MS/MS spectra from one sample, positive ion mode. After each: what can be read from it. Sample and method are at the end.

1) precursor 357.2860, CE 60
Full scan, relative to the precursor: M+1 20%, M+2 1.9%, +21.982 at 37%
69.070,245 C5H9+; 79.054,183 C6H7+; 96.081,272 C6H10N+; 113.107,57 C6H13N2+; 114.091,999 C6H12NO+; 131.118,106 C6H15N2O+; 227.176,190 C12H23N2O2+; 244.202,171 C12H26N3O2+; 340.260,122 C18H34N3O3+ (loss of NH3); 357.287,546 C18H37N4O3+ (precursor)
Assignment: C18H37N4O3+; most likely C18H36N4O3 as [M+H]+. No structure assigned. Estimated probability 0.95. Retention 3.7 min.
Chance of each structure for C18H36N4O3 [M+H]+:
NCCCCCC(=O)NCCCCCC(=O)NCCCCCC(N)=O (in silico) 21%
other 79%

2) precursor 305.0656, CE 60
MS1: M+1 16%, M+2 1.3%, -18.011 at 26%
89.039,223; 121.029,275 C7H5O2+; 123.044,517 C7H7O2+; 149.023,951 C8H5O3+; 153.018,255 C7H5O4+; 185.060,215 C12H9O2+; 213.055,270 C13H9O3+ (loss of C2H4O4); 231.066,784 C13H11O4+ (loss of C2H2O3); 259.060,999 C14H11O5+ (loss of CH2O2); 287.056,352 C15H11O6+ (loss of H2O)
Assignment: [M+H]+ of C15H12O7. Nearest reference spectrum Taxifolin, O=C1c2c(O)cc(O)cc2OC(c2ccc(O)c(O)c2)C1O; the fit is partial, so an isomer is as likely. Ambiguous: 2-(3,4-dihydroxyphenyl)-3,5,7-trihydroxy-2,3-dihydrochromen-4-one (O=C1C(O)c2c(O)cc(O)cc2OC1c1ccc(O)c(O)c1) fits too. Compound class: Phenylpropanoids and polyketides > Flavonoids. Retention 3.7 min.

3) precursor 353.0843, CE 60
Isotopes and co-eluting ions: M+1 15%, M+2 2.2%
69.102,6; 108.997,8; 185.042,155 C6H10NaO5+; 191.032,115 C8H8NaO4+; 242.895,9; 311.076,14 C14H15O8+ (loss of H3NaO); 353.085,999 C14H18NaO9+ (precursor)
Assignment: C14H18NaO9+; most likely C14H18O9 as [M+Na]+. No structure assigned. Class: Organooxygen compounds. Estimated probability 0.99. Retention 3.7 min.
Chance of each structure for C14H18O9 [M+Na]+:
Myrciaphenone A, CC(=O)c1c(O)cc(O)cc1OC1OC(CO)C(O)C(O)C1O 12%
Phloracetophenone 4'-O-glucoside, CC(=O)c1c(O)cc(OC2OC(CO)C(O)C(O)C2O)cc1O 5%
other 83%

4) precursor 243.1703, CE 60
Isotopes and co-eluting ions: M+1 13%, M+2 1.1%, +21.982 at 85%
67.054,237 C5H7+; 69.070,43 C5H9+; 79.054,57 C6H7+; 85.065,45 C5H9O+; 95.049,21; 96.081,40 C6H10N+; 113.060,18; 114.091,999 C6H12NO+; 131.118,31; 208.134,20
Assignment: C12H23N2O3+; most likely C12H22N2O3 as [M+H]+. No structure assigned. Class: Fatty Acyls. Estimated probability 0.87. Retention 3.7 min.

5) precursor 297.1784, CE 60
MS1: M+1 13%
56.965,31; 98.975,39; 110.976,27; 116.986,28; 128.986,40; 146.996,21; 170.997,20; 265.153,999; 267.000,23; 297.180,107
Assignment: Not annotated. Retention 3.7 min.

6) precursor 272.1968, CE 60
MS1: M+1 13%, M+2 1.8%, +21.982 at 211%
69.070,83 C5H9+; 72.081,16; 79.054,80 C6H7+; 96.081,73 C6H10N+; 97.065,29; 114.092,999 C6H12NO+; 131.118,51 C6H15N2O+; 142.086,37; 244.203,29; 272.197,18 C13H26N3O3+ (precursor)
Assignment: C13H26N3O3+; most likely C13H25N3O3 as [M+H]+. No structure assigned. Estimated probability 0.75. Retention 3.8 min.
Chance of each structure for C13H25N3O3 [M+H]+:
NC(=O)CCCCCNC(=O)CCCCCNC=O (in silico) 12%
other 88%

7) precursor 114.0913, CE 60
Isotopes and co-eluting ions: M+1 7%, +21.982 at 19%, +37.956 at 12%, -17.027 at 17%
68.049,35 C4H6N+ (loss of C2H6O); 69.070,112 C5H9+ (loss of CH3NO); 72.081,15 C4H10N+ (loss of C2H2O); 72.937,31; 79.054,93 C6H7+ (loss of H2O + NH3); 82.029,22; 90.948,22; 96.081,68 C6H10N+ (loss of H2O); 97.065,27 C6H9O+ (loss of NH3); 114.091,999 C6H12NO+ (precursor)
Assignment: The ion is C6H12NO+. Estimated probability 1.00. Retention 3.8 min.

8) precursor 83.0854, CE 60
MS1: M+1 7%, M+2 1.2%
53.002,22; 53.039,54 C4H5+ (loss of C2H6); 55.018,13; 55.054,999 C4H7+ (loss of C2H4); 83.086,186 C6H11+ (precursor)
Assignment: The ion is C6H11+. Estimated probability 0.99. Retention 3.8 min.

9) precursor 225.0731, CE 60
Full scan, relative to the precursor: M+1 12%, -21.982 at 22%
65.039,71 C5H5+; 67.054,93 C5H7+; 79.054,80 C6H7+; 81.070,105 C6H9+; 91.055,200 C7H7+; 95.049,79 C6H7O+; 119.049,84 C8H7O+; 207.065,112; 210.951,69; 225.074,999 C9H14NaO5+ (precursor)
Assignment: The ion is C9H14NaO5+. This ion alone may not settle the call. Estimated probability 0.96. Retention 3.8 min.

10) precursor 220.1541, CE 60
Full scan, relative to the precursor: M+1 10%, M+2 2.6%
69.070,144 C5H9+; 79.055,140 C6H7+; 97.065,999 C6H9O+; 105.070,88 C8H9+; 115.076,717 C6H11O2+; 121.101,195 C9H13+ (loss of CH9NO4); 125.060,86 C7H9O2+ (loss of C3H13NO2); 143.071,242 C7H11O3+ (loss of C3H11NO); 149.121,82; 167.107,247 C10H15O2+ (loss of 2 H2O + NH3)
Assignment: The ion is C10H22NO4+. Estimated probability 1.00. Retention 3.8 min.

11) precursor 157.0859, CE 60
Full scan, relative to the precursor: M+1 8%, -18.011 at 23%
55.054,173 C4H7+; 57.034,192 C3H5O+; 69.070,192 C5H9+ (loss of C3H4O3); 73.065,535 C4H9O+ (loss of C4H4O2); 83.049,343 C5H7O+ (loss of C3H6O2); 88.953,184; 97.065,783 C6H9O+ (loss of C2H4O2); 99.044,892 C5H7O2+ (loss of C3H6O); 125.060,999 C7H9O2+ (loss of CH4O); 157.085,674 C8H13O3+ (precursor)
Assignment: The ion is C8H13O3+. Estimated probability 1.00. Retention 3.9 min.

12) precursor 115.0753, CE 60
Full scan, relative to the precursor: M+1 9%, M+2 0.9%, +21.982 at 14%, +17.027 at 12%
57.034,834 C3H5O+ (loss of C3H6O); 59.049,499 C3H7O+ (loss of C3H4O); 64.927,325; 69.034,759 C4H5O+ (loss of C2H6O); 69.070,511 C5H9+ (loss of CH2O2); 75.044,880 C3H7O2+ (loss of C3H4); 87.008,433; 97.029,369; 97.065,999 C6H9O+ (loss of H2O); 115.075,279 C6H11O2+ (precursor)
Assignment: The ion is C6H11O2+. Estimated probability 1.00. Co-elutes with scan 10, which gives this ion as a fragment: possibly formed in the source. Retention 3.9 min.

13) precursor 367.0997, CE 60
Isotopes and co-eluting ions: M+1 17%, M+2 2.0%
92.899,13; 185.043,70 C6H10NaO5+; 205.048,50 C9H10NaO4+; 223.046,58; 245.294,17; 288.792,18; 367.100,999 C15H20NaO9+ (precursor)
Assignment: C15H20NaO9+; most likely C15H20O9 as [M+Na]+. No structure assigned. Estimated probability 0.97. Retention 3.9 min.

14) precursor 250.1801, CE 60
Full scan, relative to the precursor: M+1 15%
58.065,81 C3H8N+; 65.039,45 C5H5+; 69.070,24; 91.054,999 C7H7+; 158.118,102 C8H16NO2+ (loss of C7H8); 250.180,255 C15H24NO2+ (precursor)
Assignment: C15H24NO2+; most likely C15H24NO2 as [M]+. No structure assigned. Class: Benzene and substituted derivatives. Estimated probability 0.91. Retention 3.9 min.
Chance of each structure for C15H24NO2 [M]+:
C[N+](C)(CCCCCC(=O)O)Cc1ccccc1 (in silico) 23%
other 77%

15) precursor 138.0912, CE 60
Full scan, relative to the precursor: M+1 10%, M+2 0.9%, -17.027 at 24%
64.927,40; 79.054,75 C6H7+ (loss of C2H5NO); 94.065,19; 95.049,12; 95.073,16; 106.065,56 C7H8N+ (loss of CH4O); 120.081,99 C8H10N+ (loss of H2O); 121.089,931 C8H11N+•; 123.965,25; 138.092,999 C8H12NO+ (precursor)
Assignment: The ion is C8H12NO+. Estimated probability 1.00. Retention 3.9 min.
Chance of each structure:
2,4,6-Trimethylpyridine 1-oxide, Cc1cc(C)[n+]([O-])c(C)c1 as [M+H]+ 17%
1-hydroxy-2,3,6-trimethylpyridin-1-ium, Cc1ccc(C)[n+](O)c1C as [M]+ 6%
other 77%

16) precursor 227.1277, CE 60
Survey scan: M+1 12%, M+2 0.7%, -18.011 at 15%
91.054,97 C7H7+; 93.070,99 C7H9+; 105.070,143 C8H9+; 109.065,200 C7H9O+; 121.101,256 C9H13+; 123.081,999 C8H11O+; 149.096,187 C10H13O+ (loss of C2H6O3); 169.086,174 C9H13O3+ (loss of C3H6O); 191.107,97 C12H15O2+ (loss of 2 H2O); 227.126,118 C12H19O4+ (precursor)
Assignment: The ion is C12H19O4+. Estimated probability 1.00. Retention 3.9 min.

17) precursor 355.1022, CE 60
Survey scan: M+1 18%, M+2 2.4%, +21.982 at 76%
63.023,55 C5H3+; 79.054,56 C6H7+; 89.039,650 C7H5+; 95.049,40 C6H7O+; 105.045,29; 107.049,60 C7H7O+; 117.034,258 C8H5O+; 135.044,397 C8H7O2+; 145.029,158 C9H5O2+; 163.039,999 C9H7O3+
Assignment: [M+H]+, C16H18O9, O=C(C=Cc1ccc(O)c(O)c1)OC1CC(O)(C(=O)O)CC(O)C1O, Chlorogenic Acid [level 2] Could also be Cryptochlorogenic acid (O=C(C=Cc1ccc(O)c(O)c1)OC1C(O)CC(O)(C(=O)O)CC1O). Belongs to Organic oxygen compounds / Organooxygen compounds. Retention 4.0 min.

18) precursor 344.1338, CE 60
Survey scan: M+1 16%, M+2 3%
65.039,44 C5H5+; 69.034,66 C4H5O+; 85.028,215 C4H5O2+; 91.054,371 C7H7+; 97.028,46 C5H5O2+; 119.049,404 C8H7O+; 123.044,31; 127.039,30; 147.044,999 C9H7O2+; 165.055,320 C9H9O3+
Assignment: C15H22NO8+; most likely C15H18O8 as [M+NH4]+. No structure assigned. Class: Organooxygen compounds. Estimated probability 0.99. Retention 4.0 min.

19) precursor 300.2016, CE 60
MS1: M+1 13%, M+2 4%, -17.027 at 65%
86.096,23; 87.044,24; 89.060,999 C4H9O2+ (piece *CCOCCO); 107.070,38; 126.936,18; 133.086,410 C6H13O3+ (piece *CCOCCOCCO); 177.112,85; 195.123,31; 239.151,20; 283.177,71
Assignment: Best structure, with high confidence: Hexaethylene glycol, OCCOCCOCCOCCOCCOCCO (C12H26O7, [M+NH4]+). Class: Organooxygen compounds. Estimated probability 0.94. Retention 4.0 min.
Chance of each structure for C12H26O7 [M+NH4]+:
Hexaethylene glycol, OCCOCCOCCOCCOCCOCCO 94%
other 6%

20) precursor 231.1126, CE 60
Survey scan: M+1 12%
74.024,99 C2H4NO2+; 130.065,305 C9H8N+ indolylmethyl (quinolinium); 143.073,612 C10H9N+•; 146.060,120 C9H8NO+ (loss of C4H7NO); 154.065,112 C11H8N+ (loss of C2H7NO2); 156.081,106 C11H10N+ (loss of C2H5NO2); 158.097,999 C11H12N+ (loss of C2H3NO2); 168.081,286 C12H10N+ (loss of CH5NO2); 188.071,181 C11H10NO2+ (loss of C2H5N); 214.086,182 C13H12NO2+ (loss of NH3)
Assignment: Putatively Tetrahydroharman-3-carboxylic acid (C13H14N2O2, [M+H]+): CC1NC(C(=O)O)Cc2c1[nH]c1ccccc21. Class: Alkaloids and derivatives > Harmala alkaloids. Retention 4.1 min.

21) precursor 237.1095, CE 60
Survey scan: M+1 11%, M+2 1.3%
56.965,73; 73.047,64; 79.054,57 C6H7+; 81.070,52 C6H9+; 87.044,53 C4H7O2+; 91.058,116; 123.042,144 C5H8NaO2+; 179.068,814 C8H12NaO3+ (loss of C3H6O); 223.065,59; 237.110,999 C11H18NaO4+ (precursor)
Assignment: C11H18NaO4+; most likely C11H18O4 as [M+Na]+. No structure assigned. Estimated probability 0.97. Retention 4.1 min.

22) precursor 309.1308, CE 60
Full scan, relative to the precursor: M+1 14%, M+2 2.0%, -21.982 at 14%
59.049,48 C3H7O+; 67.054,49 C5H7+; 79.054,42 C6H7+; 91.054,40 C7H7+; 93.070,29 C7H9+; 125.021,95 C4H6NaO3+; 207.099,139 C10H16NaO3+; 221.115,80 C11H18NaO3+ (loss of C3H4O3); 247.130,33 C13H20NaO3+ (loss of CH2O3); 309.131,999 C14H22NaO6+ (precursor)
Assignment: C14H22NaO6+; most likely C14H22O6 as [M+Na]+. No structure assigned. Estimated probability 0.97. Retention 4.1 min.

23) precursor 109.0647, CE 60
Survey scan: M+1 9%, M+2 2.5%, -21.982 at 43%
53.039,139 C4H5+ (loss of C3H4O); 65.039,68 C5H5+ (loss of C2H4O); 67.054,107 C5H7+ (loss of C2H2O); 69.034,150 C4H5O+ (loss of C3H4); 79.054,786 C6H7+ (loss of CH2O); 81.034,180 C5H5O+ (loss of C2H4); 81.070,999 C6H9+ (loss of CO); 94.041,45; 95.049,47 C6H7O+ (loss of CH2); 109.065,421 C7H9O+ (precursor)
Assignment: The ion is C7H9O+. Estimated probability 1.00. Retention 4.2 min.

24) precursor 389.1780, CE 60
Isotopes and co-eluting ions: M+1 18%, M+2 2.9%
203.053,6 C6H12NaO6+; 209.115,20 C10H18NaO3+; 227.126,32 C10H20NaO4+; 389.179,999 C16H30NaO9+ (precursor)
Assignment: C16H30NaO9+; most likely C16H30O9 as [M+Na]+. No structure assigned. Estimated probability 1.00. Retention 4.2 min.

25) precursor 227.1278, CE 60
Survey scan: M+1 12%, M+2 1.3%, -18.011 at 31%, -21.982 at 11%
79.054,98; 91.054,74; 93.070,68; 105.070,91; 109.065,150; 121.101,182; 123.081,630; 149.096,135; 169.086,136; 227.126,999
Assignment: Not annotated. Retention 4.2 min.

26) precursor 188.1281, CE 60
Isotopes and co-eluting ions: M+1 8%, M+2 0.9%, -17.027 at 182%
55.054,233 C4H7+; 69.070,206 C5H9+; 83.086,260 C6H11+; 91.054,43 C7H7+ (loss of C2H11NO3); 93.070,210 C7H9+ (loss of C2H9NO3); 107.086,103 C8H11+ (loss of CH7NO3); 111.081,999 C7H11O+ (loss of C2H7NO2); 125.096,655 C8H13O+ (loss of CH5NO2); 153.091,356 C9H13O2+ (loss of H2O + NH3); 171.102,95 C9H15O3+ (loss of NH3)
Assignment: The ion is C9H18NO3+. Class: Lactones. Estimated probability 1.00. Retention 4.2 min.

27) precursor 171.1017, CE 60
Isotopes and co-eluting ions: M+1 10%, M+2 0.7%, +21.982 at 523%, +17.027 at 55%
55.054,323 C4H7+; 69.070,335 C5H9+; 83.086,353 C6H11+ (loss of C3H4O3); 93.070,324 C7H9+ (loss of C2H6O3); 107.086,350 C8H11+ (loss of CH2O2 + H2O); 111.044,146 C6H7O2+ (loss of C3H8O); 111.081,999 C7H11O+ (loss of C2H4O2); 125.096,725 C8H13O+ (loss of CH2O2); 153.091,248 C9H13O2+ (loss of H2O); 171.100,160 C9H15O3+ (precursor)
Assignment: C9H15O3+; most likely C9H14O3 as [M+H]+. No structure assigned. Estimated probability 0.90. Retention 4.2 min.
Chance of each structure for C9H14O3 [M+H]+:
4-hydroxybut-2-enyl 2-methylbut-2-enoate, CC=C(C)C(=O)OCC=CCO 18%
[(Z)-hex-2-enyl] 2-oxopropanoate, CCCC=CCOC(=O)C(C)=O 4%
other 78%

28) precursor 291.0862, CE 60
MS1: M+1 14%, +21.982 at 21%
91.054,117 C7H7+; 95.049,94 C6H7O+; 111.044,88 C6H7O2+; 119.049,133 C8H7O+; 123.044,911 C7H7O2+; 139.039,999 C7H7O3+; 147.044,254 C9H7O2+; 161.060,98 C10H9O2+; 165.055,101 C9H9O3+; 207.065,95
Assignment: epicatechin, C15H14O6, [M+H]+, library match (level 2). SMILES Oc1cc(O)c2c(c1)OC(c1ccc(O)c(O)c1)C(O)C2 Ambiguous: 3`,4,4`,5,7-Pentahydroxyflavan (Oc1cc(O)c2c(c1)OC(c1ccc(O)c(O)c1)CC2O) fits too. Compound class: Phenylpropanoids and polyketides / Flavonoids. Retention 4.3 min.

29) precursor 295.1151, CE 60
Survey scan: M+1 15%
85.029,11 C4H5O2+; 91.055,9; 111.005,30 C3H4NaO3+; 169.791,8; 189.089,11 C10H14NaO2+; 207.099,259 C10H16NaO3+ (loss of C3H4O3); 233.116,10; 249.111,37 C12H18NaO4+ (loss of CH2O2); 277.105,21 C13H18NaO5+ (loss of H2O); 295.116,999 C13H20NaO6+ (precursor)
Assignment: C13H20NaO6+; most likely C13H20O6 as [M+Na]+. No structure assigned. Estimated probability 0.96. Retention 4.3 min.

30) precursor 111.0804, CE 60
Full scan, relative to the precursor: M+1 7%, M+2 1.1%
55.054,182 C4H7+ (loss of C3H4O); 69.034,62 C4H5O+ (loss of C3H6); 83.049,91 C5H7O+ (loss of C2H4); 83.086,110 C6H11+ (loss of CO); 91.054,135; 93.070,295 C7H9+ (loss of H2O); 95.049,89 C6H7O+ (loss of CH4); 97.008,56; 105.045,76; 111.081,999 C7H11O+ (precursor)
Assignment: The ion is C7H11O+. Estimated probability 1.00. Retention 4.3 min.

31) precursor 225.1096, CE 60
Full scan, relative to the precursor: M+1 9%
67.054,45 C5H7+; 81.070,41 C6H9+; 91.054,110 C7H7+; 109.065,58 C7H9O+; 111.005,169 C3H4NaO3+; 137.094,92 C7H14NaO+ (loss of C3H4O3); 167.068,69 C7H12NaO3+ (loss of C3H6O); 193.050,101; 207.100,45 C10H16NaO3+ (loss of H2O); 225.110,999 C10H18NaO4+ (precursor)
Assignment: C10H18NaO4+; most likely C10H18O4 as [M+Na]+. No structure assigned. Estimated probability 0.92. Retention 4.3 min.

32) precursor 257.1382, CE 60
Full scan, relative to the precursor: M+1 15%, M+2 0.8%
79.054,174 C6H7+; 94.041,142 C6H6O+•; 95.049,68 C6H7O+; 103.054,108 C8H7+; 105.045,55; 105.070,419 C8H9+; 122.036,201 C7H6O2+•; 133.065,362 C9H9O+; 137.060,999 C8H9O2+; 165.091,149 C10H13O2+ (loss of C3H8O3)
Assignment: C13H21O5+; most likely C13H20O5 as [M+H]+. No structure assigned. Estimated probability 1.00. Retention 4.4 min.
Chance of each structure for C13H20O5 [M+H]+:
2-[4-(3-Hydroxypropyl)-2-methoxyphenoxy]-1,3-propanediol, COc1cc(CCCO)ccc1OC(CO)CO 50%
other 50%

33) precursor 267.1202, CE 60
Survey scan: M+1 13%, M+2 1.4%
123.042,95 C5H8NaO2+; 161.094,32 C9H14NaO+; 179.104,277 C9H16NaO2+ (loss of C3H4O3); 191.068,55 C9H12NaO3+ (loss of C3H8O2); 203.104,17; 209.079,600 C9H14NaO4+ (loss of C3H6O); 221.115,39 C11H18NaO3+ (loss of CH2O2); 231.100,18; 249.111,40 C12H18NaO4+ (loss of H2O); 267.121,999 C12H20NaO5+ (precursor)
Assignment: C12H20NaO5+; most likely C12H20O5 as [M+Na]+. No structure assigned. Estimated probability 0.91. Retention 4.4 min.

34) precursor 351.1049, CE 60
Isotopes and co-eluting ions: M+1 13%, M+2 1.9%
69.033,26; 97.008,23; 101.053,23; 101.060,32; 166.049,23; 185.042,285 C6H10NaO5+; 189.053,975 C9H10NaO3+; 195.208,28; 203.053,120 C6H12NaO6+; 351.105,999 C15H20NaO8+ (precursor)
Assignment: C15H20NaO8+; most likely C15H20O8 as [M+Na]+. No structure assigned. Estimated probability 0.99. Retention 4.5 min.

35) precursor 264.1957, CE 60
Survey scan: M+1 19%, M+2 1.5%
58.065,135 C3H8N+; 65.039,51 C5H5+; 91.054,999 C7H7+; 172.133,120 C9H18NO2+ (loss of C7H8); 264.196,321 C16H26NO2+ (precursor)
Assignment: C16H26NO2+; most likely C16H26NO2 as [M]+. No structure assigned. Class: Benzene and substituted derivatives. Estimated probability 0.91. Retention 4.5 min.
Chance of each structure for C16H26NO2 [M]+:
C[N+](C)(CCCCCCC(=O)O)Cc1ccccc1 (in silico) 18%
other 82%

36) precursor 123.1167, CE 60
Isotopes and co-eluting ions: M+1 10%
57.070,57 C4H9+ (loss of C5H6); 67.054,169 C5H7+ (loss of C4H8); 72.937,68; 79.054,215 C6H7+ (loss of C3H8); 80.050,145; 81.070,999 C6H9+ (loss of C3H6); 90.948,55; 95.049,102; 95.086,202 C7H11+ (loss of C2H4); 123.117,421 C9H15+ (precursor)
Assignment: The ion is C9H15+. Estimated probability 1.00. Retention 4.6 min.

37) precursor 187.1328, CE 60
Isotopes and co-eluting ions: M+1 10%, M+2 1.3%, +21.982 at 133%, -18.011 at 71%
67.054,151 C5H7+; 69.070,151 C5H9+; 71.049,185 C4H7O+; 79.054,310 C6H7+; 81.070,999 C6H9+; 107.086,115 C8H11+ (loss of C2H8O3); 109.101,148 C8H13+ (loss of C2H6O3); 123.117,141 C9H15+ (loss of CH2O2 + H2O); 144.998,111; 151.112,105 C10H15O+ (loss of 2 H2O)
Assignment: The ion is C10H19O3+. Estimated probability 0.99. Retention 4.6 min.

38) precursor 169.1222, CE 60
79.054,378 C6H7+ (loss of C4H10O2); 81.070,930 C6H9+ (loss of C4H8O2); 91.054,473 C7H7+ (loss of C3H10O2); 93.070,399 C7H9+ (loss of C3H8O2); 107.086,999 C8H11+ (loss of C2H6O2); 109.029,279; 109.065,696 C7H9O+ (loss of C3H8O); 123.081,444 C8H11O+ (loss of C2H6O); 123.117,531 C9H15+ (loss of CH2O2); 151.039,298
Assignment: C10H17O2+; most likely C10H16O2 as [M+H]+. No structure assigned. Estimated probability 0.97. Retention 4.6 min.

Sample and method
Sample origin: Cormus domestica
Instrument: Thermo Q Exactive Orbitrap
Extract: ethanol:water 4:1
Time: T3 (ripening stage 3)
Method: positive mode, data-dependent top5 MS2
Material: fruit
Sample: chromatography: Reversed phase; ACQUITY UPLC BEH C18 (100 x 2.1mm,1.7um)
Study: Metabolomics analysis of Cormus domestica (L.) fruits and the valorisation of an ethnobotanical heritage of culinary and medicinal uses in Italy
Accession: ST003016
